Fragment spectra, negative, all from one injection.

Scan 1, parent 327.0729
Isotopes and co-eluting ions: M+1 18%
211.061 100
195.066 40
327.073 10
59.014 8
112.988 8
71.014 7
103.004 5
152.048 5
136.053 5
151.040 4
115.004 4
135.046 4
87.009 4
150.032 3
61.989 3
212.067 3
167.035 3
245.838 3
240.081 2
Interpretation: Likely formula C14H16O9 ([M-H]-, ion C14H15O9-). Observed at 5.5 min. CE 30.

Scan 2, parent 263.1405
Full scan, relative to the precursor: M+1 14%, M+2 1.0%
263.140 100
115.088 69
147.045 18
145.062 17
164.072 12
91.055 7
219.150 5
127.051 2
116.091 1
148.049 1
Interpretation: Level 2: Valylphenylalanine | C14H20N2O3 | [M-H]- | CC(C)C(N)C(=O)NC(Cc1ccccc1)C(=O)O. Observed at 5.5 min. CE 30.

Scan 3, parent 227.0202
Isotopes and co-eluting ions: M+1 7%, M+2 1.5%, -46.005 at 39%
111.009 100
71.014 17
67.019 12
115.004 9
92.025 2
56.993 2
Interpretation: The ion is C9H7O7-. Observed at 5.5 min. CE 30.

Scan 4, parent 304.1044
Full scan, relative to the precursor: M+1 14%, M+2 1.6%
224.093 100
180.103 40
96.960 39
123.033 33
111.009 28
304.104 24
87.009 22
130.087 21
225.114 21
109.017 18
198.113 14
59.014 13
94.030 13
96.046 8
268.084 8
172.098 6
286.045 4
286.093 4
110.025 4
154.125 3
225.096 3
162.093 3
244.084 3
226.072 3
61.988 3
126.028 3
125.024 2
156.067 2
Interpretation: Likely formula C12H19NO8 ([M-H]-, ion C12H18NO8-). Observed at 5.6 min. CE 30.
Possible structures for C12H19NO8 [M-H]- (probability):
  CC(C)CC(NC(=O)C(O)(CC(=O)O)CC(=O)O)C(=O)O (in silico), p=7%
  CCC(C)C(NC(=O)C(O)(CC(=O)O)CC(=O)O)C(=O)O (in silico), p=5%
  CC(C)CC(NC(=O)CC(O)(CC(=O)O)C(=O)O)C(=O)O (in silico), p=3%
  something else, p=85%

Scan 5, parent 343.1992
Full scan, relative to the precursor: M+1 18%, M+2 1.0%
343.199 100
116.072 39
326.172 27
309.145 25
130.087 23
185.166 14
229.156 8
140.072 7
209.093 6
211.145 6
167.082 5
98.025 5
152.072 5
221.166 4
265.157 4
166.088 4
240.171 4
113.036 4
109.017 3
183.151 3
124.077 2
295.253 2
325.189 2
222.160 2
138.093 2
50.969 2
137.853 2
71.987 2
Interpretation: Likely formula C15H28N4O5 ([M-H]-, ion C15H27N4O5-). Observed at 5.6 min. CE 30.

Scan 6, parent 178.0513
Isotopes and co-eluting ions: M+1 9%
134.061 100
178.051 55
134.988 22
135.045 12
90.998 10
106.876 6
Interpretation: Likely formula C9H9NO3 ([M-H]-, ion C9H8NO3-). Observed at 5.6 min. CE 30.

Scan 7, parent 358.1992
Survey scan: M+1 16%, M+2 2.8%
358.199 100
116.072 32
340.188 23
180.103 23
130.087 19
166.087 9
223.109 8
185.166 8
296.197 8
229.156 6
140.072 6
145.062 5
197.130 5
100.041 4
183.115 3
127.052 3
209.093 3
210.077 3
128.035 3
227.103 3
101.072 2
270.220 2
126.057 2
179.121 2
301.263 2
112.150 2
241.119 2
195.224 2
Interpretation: Likely formula C16H29N3O6 ([M-H]-, ion C16H28N3O6-). Observed at 5.6 min. CE 30.
Possible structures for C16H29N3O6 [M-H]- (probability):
  Glu-Leu-Val, CC(C)CC(NC(=O)C(N)CCC(=O)O)C(=O)NC(C(=O)O)C(C)C, p=18%
  Glu-Ile-Val, CCC(C)C(NC(=O)C(N)CCC(=O)O)C(=O)NC(C(=O)O)C(C)C, p=10%
  something else, p=72%

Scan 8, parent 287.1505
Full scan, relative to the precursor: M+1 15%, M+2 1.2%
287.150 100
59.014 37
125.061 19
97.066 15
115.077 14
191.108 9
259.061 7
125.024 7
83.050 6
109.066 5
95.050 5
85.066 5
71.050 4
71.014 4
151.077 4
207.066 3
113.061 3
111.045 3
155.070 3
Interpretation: The ion is C14H23O6-. Observed at 5.6 min. CE 30.

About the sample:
MS platform: Thermo Scientific Q Exactive Plus
